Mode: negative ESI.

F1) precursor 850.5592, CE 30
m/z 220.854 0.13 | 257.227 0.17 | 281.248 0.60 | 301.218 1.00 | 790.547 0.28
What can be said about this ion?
C47H81NO10P-; most likely C46H80NO8P as [M+HCOO]-. No structure assigned. Eluted at 9.6 min.
Peak formulas, by exact mass: 257.227 = C19H29- | 281.248 = C18H33O2- | 301.218 = C20H29O2-

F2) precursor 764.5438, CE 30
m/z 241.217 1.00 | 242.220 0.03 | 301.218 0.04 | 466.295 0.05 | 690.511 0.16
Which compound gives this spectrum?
Lipid: PC 15:0_15:0 (C38H76NO8P, [M+CH3COO]-). Eluted at 9.7 min.
Peak formulas, by exact mass: 241.217 = C15H29O2- | 466.295 = C22H45NO7P-

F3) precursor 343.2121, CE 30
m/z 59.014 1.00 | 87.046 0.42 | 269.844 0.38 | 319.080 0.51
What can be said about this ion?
Composition C18H31O6-; not identified further. Eluted at 9.7 min.
Peak formulas, by exact mass: 59.014 = C2H3O2- | 87.046 = C4H7O2-

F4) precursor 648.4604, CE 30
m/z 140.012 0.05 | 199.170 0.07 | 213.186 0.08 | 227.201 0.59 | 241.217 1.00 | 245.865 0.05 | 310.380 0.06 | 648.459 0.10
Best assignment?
Level 3: PE 14:0_15:0 | C34H68NO8P | [M-H]-. Eluted at 9.7 min.
Peak formulas, by exact mass: 140.012 = C2H7NO4P- | 199.170 = C12H23O2- | 213.186 = C13H25O2- | 227.201 = C14H27O2- | 241.217 = C15H29O2- | 648.459 = C34H67NO8P- (precursor)

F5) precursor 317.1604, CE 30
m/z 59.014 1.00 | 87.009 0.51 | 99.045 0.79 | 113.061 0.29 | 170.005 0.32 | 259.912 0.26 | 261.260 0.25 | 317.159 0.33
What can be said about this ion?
Composition C15H25O7-; not identified further. Eluted at 9.7 min.
Peak formulas, by exact mass: 59.014 = C2H3O2- | 87.009 = C3H3O3- | 99.045 = C5H7O2- | 113.061 = C6H9O2- | 317.159 = C15H25O7- (precursor)

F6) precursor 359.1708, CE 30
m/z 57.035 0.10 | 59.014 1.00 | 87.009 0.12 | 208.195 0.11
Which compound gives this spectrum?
Composition C17H27O8-; not identified further. Eluted at 9.7 min.
Peak formulas, by exact mass: 57.035 = C3H5O- | 59.014 = C2H3O2- | 87.009 = C3H3O3-

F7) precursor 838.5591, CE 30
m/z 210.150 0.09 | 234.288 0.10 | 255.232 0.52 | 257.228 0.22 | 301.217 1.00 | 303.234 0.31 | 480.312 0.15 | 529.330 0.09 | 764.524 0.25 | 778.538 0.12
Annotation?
phosphatidylcholine; PC 16:0_20:5; C44H78NO8P; [M+CH3COO]-. Eluted at 9.7 min.
Peak formulas, by exact mass: 210.150 = C12H20NO2- | 255.232 = C16H31O2- | 301.217 = C20H29O2- | 529.330 = C28H50O7P- | 764.524 = C43H75NO8P- (C3H6O2 lost) | 778.538 = C44H77NO8P- (C2H4O2 lost)

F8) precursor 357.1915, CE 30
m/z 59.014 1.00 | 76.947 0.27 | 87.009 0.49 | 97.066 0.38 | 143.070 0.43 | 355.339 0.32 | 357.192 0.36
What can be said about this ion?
Composition C18H29O7-; not identified further. Eluted at 9.7 min.
Peak formulas, by exact mass: 59.014 = C2H3O2- | 87.009 = C3H3O3- | 97.066 = C6H9O- | 143.070 = C7H11O3- | 357.192 = C18H29O7- (precursor)

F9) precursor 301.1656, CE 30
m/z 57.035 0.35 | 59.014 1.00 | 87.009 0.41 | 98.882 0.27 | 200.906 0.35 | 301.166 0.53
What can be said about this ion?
Composition C15H25O6-; not identified further. Eluted at 9.7 min.
Peak formulas, by exact mass: 57.035 = C3H5O- | 59.014 = C2H3O2- | 87.009 = C3H3O3- | 301.166 = C15H25O6- (precursor)

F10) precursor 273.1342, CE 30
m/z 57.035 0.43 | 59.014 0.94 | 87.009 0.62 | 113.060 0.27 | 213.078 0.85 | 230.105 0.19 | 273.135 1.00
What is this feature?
Composition C13H21O6-; not identified further. Eluted at 9.7 min.
Peak formulas, by exact mass: 57.035 = C3H5O- | 59.014 = C2H3O2- | 87.009 = C3H3O3- | 113.060 = C6H9O2- | 213.078 = C10H13O5- (C3H8O lost) | 273.135 = C13H21O6- (precursor)

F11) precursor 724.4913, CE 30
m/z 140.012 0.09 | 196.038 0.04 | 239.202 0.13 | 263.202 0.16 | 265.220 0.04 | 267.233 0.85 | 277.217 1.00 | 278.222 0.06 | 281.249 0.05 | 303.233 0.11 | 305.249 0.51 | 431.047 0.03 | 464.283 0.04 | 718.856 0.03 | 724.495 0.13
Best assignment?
Lipid: PE 17:1_18:3 (C40H72NO8P, [M-H]-). Eluted at 9.7 min.
Peak formulas, by exact mass: 140.012 = C2H7NO4P- | 196.038 = C5H11NO5P- | 239.202 = C15H27O2- | 263.202 = C17H27O2- | 267.233 = C17H31O2- | 277.217 = C18H29O2- | 281.249 = C18H33O2- | 303.233 = C20H31O2- | 305.249 = C20H33O2- | 724.495 = C40H71NO8P- (precursor)

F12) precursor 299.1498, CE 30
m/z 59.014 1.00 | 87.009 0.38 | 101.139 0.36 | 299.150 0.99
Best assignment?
Composition C15H23O6-; not identified further. Eluted at 9.7 min.
Peak formulas, by exact mass: 59.014 = C2H3O2- | 87.009 = C3H3O3- | 299.150 = C15H23O6- (precursor)

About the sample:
Source: Caenorhabditis elegans
Mass spectrometer: Thermo Orbitrap ID-X Tribrid
Time: day 1 adult
Medium: NGM plates with OP50, 51 mM NaCl
Material: whole worms (day 1 adults)
Method: negative mode lipidomics, C18
Genotype: wild type
This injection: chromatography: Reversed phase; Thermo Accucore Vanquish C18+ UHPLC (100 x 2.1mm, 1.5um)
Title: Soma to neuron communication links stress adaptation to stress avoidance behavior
